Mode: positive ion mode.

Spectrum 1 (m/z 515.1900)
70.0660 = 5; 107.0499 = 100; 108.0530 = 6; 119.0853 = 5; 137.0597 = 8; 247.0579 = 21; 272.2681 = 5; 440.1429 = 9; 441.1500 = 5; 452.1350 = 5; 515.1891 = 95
Not annotated. RT 12.6 min.

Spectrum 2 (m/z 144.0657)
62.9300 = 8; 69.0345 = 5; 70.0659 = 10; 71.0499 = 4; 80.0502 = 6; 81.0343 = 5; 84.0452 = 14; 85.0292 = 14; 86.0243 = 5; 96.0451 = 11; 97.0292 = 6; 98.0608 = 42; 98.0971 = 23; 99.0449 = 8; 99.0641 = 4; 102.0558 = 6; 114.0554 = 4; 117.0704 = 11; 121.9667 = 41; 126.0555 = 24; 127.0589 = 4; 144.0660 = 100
The ion is C6H10NO3+. Confidence 1.00. RT 12.7 min.
Peak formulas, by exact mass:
144.0660: C6H10NO3+ precursor
126.0555: C6H8NO2+ loss of H2O
114.0554: C5H8NO2+ loss of CH2O
102.0558: C4H8NO2+ loss of C2H2O
99.0449: C5H7O2+ loss of CH3NO
98.0608: C5H8NO+ loss of CH2O2
97.0292: C5H5O2+ loss of CH5NO
96.0451: C5H6NO+ loss of CH4O2
86.0243: C3H4NO2+ loss of C3H6O
85.0292: C4H5O2+ loss of C2H5NO
84.0452: C4H6NO+ loss of C2H4O2
81.0343: C5H5O+ loss of CH5NO2
80.0502: C5H6N+ loss of CH2O2 + H2O
71.0499: C4H7O+ loss of C2H3NO2
70.0659: C4H8N+ loss of C2H2O3
69.0345: C4H5O+ loss of C2H5NO2

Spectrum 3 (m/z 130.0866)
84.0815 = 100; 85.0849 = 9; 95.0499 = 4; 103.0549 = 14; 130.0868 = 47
Ion C6H12NO2+, likely [M+H]+ of C6H11NO2; structure open. Confidence 0.91. RT 12.5 min.
Peak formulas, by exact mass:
130.0868: C6H12NO2+ precursor
95.0499: C6H7O+ loss of H2O + NH3
84.0815: C5H10N+ loss of CH2O2

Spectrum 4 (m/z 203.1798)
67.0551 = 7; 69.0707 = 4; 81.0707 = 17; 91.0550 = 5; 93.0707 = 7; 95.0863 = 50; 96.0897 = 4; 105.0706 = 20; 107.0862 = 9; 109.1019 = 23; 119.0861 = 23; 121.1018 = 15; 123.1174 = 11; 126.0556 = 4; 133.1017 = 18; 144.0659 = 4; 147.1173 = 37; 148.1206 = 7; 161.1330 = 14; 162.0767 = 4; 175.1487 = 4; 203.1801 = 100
The ion is C15H23+. Confidence 1.00. RT 12.5 min.
Peak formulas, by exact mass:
203.1801: C15H23+ precursor
175.1487: C13H19+ loss of C2H4
161.1330: C12H17+ loss of C3H6
147.1173: C11H15+ loss of C4H8
133.1017: C10H13+ loss of C5H10
123.1174: C9H15+ loss of C6H8
121.1018: C9H13+ loss of C6H10
119.0861: C9H11+ loss of C6H12
109.1019: C8H13+ loss of C7H10
107.0862: C8H11+ loss of C7H12
105.0706: C8H9+ loss of C7H14
95.0863: C7H11+
93.0707: C7H9+
91.0550: C7H7+
81.0707: C6H9+
69.0707: C5H9+
67.0551: C5H7+

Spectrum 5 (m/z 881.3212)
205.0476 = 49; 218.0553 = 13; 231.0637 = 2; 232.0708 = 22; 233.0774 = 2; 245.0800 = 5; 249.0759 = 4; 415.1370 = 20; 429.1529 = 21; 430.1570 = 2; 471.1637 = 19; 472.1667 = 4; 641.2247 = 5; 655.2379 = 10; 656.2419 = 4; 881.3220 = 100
No confident match or formula. RT 12.9 min.

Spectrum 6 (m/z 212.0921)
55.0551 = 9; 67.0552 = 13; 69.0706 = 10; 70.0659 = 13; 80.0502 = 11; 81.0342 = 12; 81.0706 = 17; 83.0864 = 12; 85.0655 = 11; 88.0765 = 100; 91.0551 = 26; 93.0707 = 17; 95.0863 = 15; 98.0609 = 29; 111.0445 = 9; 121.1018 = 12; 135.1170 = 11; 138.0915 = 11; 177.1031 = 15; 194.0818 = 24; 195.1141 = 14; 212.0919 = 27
The ion is C10H14NO4+. Confidence 0.99. RT 12.7 min.
Peak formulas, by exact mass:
212.0919: C10H14NO4+ precursor
194.0818: C10H12NO3+ loss of H2O
138.0915: C8H12NO+ loss of C2H2O3
121.1018: C9H13+ loss of CHNO4
111.0445: C6H7O2+
98.0609: C5H8NO+
95.0863: C7H11+
93.0707: C7H9+
91.0551: C7H7+
88.0765: C4H10NO+
85.0655: C5H9O+
83.0864: C6H11+
81.0706: C6H9+
81.0342: C5H5O+
80.0502: C5H6N+
70.0659: C4H8N+
69.0706: C5H9+
67.0552: C5H7+
55.0551: C4H7+

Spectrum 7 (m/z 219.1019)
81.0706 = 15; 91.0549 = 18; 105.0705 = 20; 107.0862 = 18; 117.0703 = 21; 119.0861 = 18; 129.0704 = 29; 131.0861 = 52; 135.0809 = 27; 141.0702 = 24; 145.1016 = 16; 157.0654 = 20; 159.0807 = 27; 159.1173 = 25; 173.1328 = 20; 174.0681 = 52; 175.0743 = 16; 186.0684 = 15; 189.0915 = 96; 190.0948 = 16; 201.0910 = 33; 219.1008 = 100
No confident match or formula. RT 12.7 min.

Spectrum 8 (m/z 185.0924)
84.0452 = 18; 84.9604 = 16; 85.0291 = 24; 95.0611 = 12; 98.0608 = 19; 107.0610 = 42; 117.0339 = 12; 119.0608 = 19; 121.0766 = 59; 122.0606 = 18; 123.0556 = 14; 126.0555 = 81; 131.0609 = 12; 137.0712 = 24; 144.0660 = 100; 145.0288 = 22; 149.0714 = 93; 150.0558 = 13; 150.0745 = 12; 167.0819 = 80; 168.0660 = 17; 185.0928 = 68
The ion is C8H13N2O3+. Confidence 0.99. RT 12.9 min.
Peak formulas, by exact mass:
185.0928: C8H13N2O3+ precursor
168.0660: C8H10NO3+ loss of NH3
167.0819: C8H11N2O2+ loss of H2O
150.0558: C8H8NO2+ loss of H2O + NH3
149.0714: C8H9N2O+ loss of 2 H2O
144.0660: C6H10NO3+ loss of C2H3N
137.0712: C7H9N2O+ loss of CH4O2
131.0609: C8H7N2+ loss of 3 H2O
126.0555: C6H8NO2+ loss of C2H5NO
123.0556: C6H7N2O+ loss of C2H6O2
122.0606: C7H8NO+ loss of CH5NO2
121.0766: C7H9N2+ loss of CH2O2 + H2O
119.0608: C7H7N2+ loss of CH6O3
107.0610: C6H7N2+ loss of C2H6O3
98.0608: C5H8NO+ loss of C3H5NO2
95.0611: C5H7N2+ loss of C3H6O3
85.0291: C4H5O2+
84.0452: C4H6NO+

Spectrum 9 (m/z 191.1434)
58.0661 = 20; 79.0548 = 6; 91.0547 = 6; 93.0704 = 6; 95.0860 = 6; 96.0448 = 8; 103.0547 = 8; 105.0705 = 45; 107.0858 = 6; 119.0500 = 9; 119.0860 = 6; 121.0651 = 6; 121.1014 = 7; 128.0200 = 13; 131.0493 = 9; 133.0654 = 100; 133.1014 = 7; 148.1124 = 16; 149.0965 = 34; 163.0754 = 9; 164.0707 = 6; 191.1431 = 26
The ion is C13H19O+. Confidence 1.00. RT 12.5 min.
Peak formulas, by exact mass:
191.1431: C13H19O+ precursor
149.0965: C10H13O+ loss of C3H6
133.1014: C10H13+ loss of C3H6O
133.0654: C9H9O+ loss of C4H10
121.1014: C9H13+ loss of C4H6O
121.0651: C8H9O+ loss of C5H10
119.0860: C9H11+ loss of C4H8O
119.0500: C8H7O+ loss of C5H12
107.0858: C8H11+ loss of C5H8O
105.0705: C8H9+ loss of C5H10O
103.0547: C8H7+ loss of C5H12O
95.0860: C7H11+ loss of C6H8O
93.0704: C7H9+ loss of C6H10O
91.0547: C7H7+
79.0548: C6H7+

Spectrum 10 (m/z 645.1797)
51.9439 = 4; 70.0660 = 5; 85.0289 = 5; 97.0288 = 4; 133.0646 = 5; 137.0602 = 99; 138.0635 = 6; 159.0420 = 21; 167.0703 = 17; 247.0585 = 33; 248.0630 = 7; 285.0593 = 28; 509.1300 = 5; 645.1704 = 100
Unknown. RT 12.9 min.

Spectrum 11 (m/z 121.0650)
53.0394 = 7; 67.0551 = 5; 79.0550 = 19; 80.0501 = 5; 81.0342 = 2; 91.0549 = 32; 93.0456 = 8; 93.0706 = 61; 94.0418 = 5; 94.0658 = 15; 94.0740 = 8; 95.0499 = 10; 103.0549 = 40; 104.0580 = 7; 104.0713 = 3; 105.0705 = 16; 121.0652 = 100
The ion is C8H9O+. May be an in-source fragment. Confidence 1.00. RT 12.6 min.
Peak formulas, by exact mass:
121.0652: C8H9O+ precursor
103.0549: C8H7+ loss of H2O
95.0499: C6H7O+ loss of C2H2
93.0706: C7H9+ loss of CO
91.0549: C7H7+ loss of CH2O
81.0342: C5H5O+ loss of C3H4
79.0550: C6H7+ loss of C2H2O
67.0551: C5H7+ loss of C3H2O
53.0394: C4H5+ loss of C4H4O

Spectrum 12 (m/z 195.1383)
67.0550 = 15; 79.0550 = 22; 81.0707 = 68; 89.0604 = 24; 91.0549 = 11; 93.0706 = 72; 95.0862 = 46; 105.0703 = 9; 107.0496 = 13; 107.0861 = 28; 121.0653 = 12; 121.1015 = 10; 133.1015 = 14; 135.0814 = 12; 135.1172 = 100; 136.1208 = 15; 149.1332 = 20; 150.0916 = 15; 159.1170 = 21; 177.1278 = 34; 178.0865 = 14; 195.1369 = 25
The ion is C12H19O2+. Confidence 1.00. RT 12.9 min.
Peak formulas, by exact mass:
195.1369: C12H19O2+ precursor
177.1278: C12H17O+ loss of H2O
159.1170: C12H15+ loss of 2 H2O
149.1332: C11H17+ loss of CH2O2
135.1172: C10H15+ loss of C2H4O2
135.0814: C9H11O+ loss of C3H8O
133.1015: C10H13+ loss of C2H6O2
121.1015: C9H13+ loss of C3H6O2
121.0653: C8H9O+ loss of C4H10O
107.0861: C8H11+ loss of C4H8O2
107.0496: C7H7O+ loss of C5H12O
105.0703: C8H9+ loss of C4H10O2
95.0862: C7H11+
93.0706: C7H9+
91.0549: C7H7+
81.0707: C6H9+
79.0550: C6H7+
67.0550: C5H7+

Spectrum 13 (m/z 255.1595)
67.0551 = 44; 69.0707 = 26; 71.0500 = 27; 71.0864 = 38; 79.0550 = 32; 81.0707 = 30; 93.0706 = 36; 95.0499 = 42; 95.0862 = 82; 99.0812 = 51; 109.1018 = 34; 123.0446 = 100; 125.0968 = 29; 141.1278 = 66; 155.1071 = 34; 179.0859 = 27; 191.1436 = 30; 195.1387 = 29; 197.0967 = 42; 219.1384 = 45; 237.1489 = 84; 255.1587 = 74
Unassigned. RT 12.5 min.

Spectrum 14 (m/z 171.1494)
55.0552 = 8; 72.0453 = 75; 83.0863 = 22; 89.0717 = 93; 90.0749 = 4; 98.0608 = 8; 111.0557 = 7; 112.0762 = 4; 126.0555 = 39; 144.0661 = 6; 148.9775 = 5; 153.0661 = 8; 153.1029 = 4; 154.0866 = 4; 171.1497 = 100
Ion C9H19N2O+, likely [M+H]+ of C9H18N2O; structure open. Confidence 0.95. RT 12.7 min.
Candidates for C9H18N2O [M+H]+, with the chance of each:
3-Cyclohexyl-1,1-dimethylurea, CN(C)C(=O)NC1CCCCC1 0.20
something else 0.80
Peak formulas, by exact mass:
171.1497: C9H19N2O+ precursor
112.0762: C6H10NO+ loss of C3H9N
98.0608: C5H8NO+ loss of C4H11N
89.0717: C3H9N2O+ loss of C6H10
83.0863: C6H11+ loss of C3H8N2O
72.0453: C3H6NO+ loss of C6H13N
55.0552: C4H7+

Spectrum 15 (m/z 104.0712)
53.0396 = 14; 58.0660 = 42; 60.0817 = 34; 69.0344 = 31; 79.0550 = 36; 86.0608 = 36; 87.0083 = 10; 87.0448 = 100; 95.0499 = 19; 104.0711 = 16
Ion C4H10NO2+, likely [M+H]+ of C4H9NO2; structure open. Confidence 0.99. RT 12.8 min.
Candidates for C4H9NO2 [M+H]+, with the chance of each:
gamma-Aminobutyric acid, NCCCC(=O)O 0.16
something else 0.84
Peak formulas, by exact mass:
104.0711: C4H10NO2+ precursor
87.0448: C4H7O2+ loss of NH3
86.0608: C4H8NO+ loss of H2O
69.0344: C4H5O+ loss of H2O + NH3
60.0817: C3H10N+ loss of CO2
58.0660: C3H8N+ loss of CH2O2

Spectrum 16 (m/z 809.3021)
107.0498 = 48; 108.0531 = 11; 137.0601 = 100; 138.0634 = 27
Unknown. RT 12.7 min.

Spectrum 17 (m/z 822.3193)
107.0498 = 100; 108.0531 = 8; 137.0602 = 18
No annotation. RT 12.7 min.

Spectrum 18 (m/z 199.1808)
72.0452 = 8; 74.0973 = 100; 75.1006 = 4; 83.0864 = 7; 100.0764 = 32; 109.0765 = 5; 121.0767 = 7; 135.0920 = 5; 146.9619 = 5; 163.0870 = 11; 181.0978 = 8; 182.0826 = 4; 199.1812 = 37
Ion C11H23N2O+, likely [M+H]+ of C11H22N2O; structure open. Class: Organic carbonic acids and derivatives. Confidence 0.97. RT 12.6 min.
Candidates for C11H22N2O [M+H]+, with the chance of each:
3-cyclohexyl-1,1-diethylurea, CCN(CC)C(=O)NC1CCCCC1 0.17
3-(cyclopentylmethyl)-1,1-diethylurea, CCN(CC)C(=O)NCC1CCCC1 0.05
something else 0.78
Peak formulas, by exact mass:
199.1812: C11H23N2O+ precursor
109.0765: C6H9N2+ loss of C5H14O
100.0764: C5H10NO+ loss of C6H13N
83.0864: C6H11+
74.0973: C4H12N+
72.0452: C3H6NO+

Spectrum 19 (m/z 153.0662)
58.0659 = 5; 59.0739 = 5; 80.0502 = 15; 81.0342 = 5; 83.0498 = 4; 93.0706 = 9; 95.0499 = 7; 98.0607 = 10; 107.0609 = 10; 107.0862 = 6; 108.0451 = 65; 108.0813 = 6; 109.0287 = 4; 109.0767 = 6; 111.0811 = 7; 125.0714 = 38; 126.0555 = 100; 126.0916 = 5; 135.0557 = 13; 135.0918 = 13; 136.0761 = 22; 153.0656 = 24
The ion is C7H9N2O2+. Confidence 0.99. RT 12.6 min.
Peak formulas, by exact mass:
153.0656: C7H9N2O2+ precursor
135.0557: C7H7N2O+ loss of H2O
126.0555: C6H8NO2+ loss of HCN
125.0714: C6H9N2O+ loss of CO
109.0767: C6H9N2+ loss of CO2
109.0287: C6H5O2+ loss of CH4N2
108.0451: C6H6NO+ loss of CH3NO
107.0609: C6H7N2+ loss of CH2O2
98.0607: C5H8NO+ loss of C2HNO
95.0499: C6H7O+ loss of CH2N2O
83.0498: C5H7O+ loss of C2H2N2O
81.0342: C5H5O+ loss of C2H4N2O
80.0502: C5H6N+ loss of C2H3NO2

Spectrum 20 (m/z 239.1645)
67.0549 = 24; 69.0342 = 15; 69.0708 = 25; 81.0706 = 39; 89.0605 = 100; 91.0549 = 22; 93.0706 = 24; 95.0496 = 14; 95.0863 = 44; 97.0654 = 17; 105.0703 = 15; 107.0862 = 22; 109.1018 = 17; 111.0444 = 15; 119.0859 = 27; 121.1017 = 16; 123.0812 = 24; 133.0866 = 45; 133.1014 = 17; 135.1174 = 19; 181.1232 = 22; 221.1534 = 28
The ion is C14H23O3+. Confidence 1.00. RT 12.8 min.
Peak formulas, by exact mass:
181.1232: C11H17O2+ loss of C3H6O
135.1174: C10H15+
133.1014: C10H13+
123.0812: C8H11O+
121.1017: C9H13+
119.0859: C9H11+
111.0444: C6H7O2+
109.1018: C8H13+
107.0862: C8H11+
105.0703: C8H9+
97.0654: C6H9O+
95.0863: C7H11+
95.0496: C6H7O+
93.0706: C7H9+
91.0549: C7H7+
81.0706: C6H9+
69.0708: C5H9+
69.0342: C4H5O+
67.0549: C5H7+

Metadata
Sample origin: Cyrtopodium glutiniferum
Mass spectrometer: Q Exactive Plus
Preparation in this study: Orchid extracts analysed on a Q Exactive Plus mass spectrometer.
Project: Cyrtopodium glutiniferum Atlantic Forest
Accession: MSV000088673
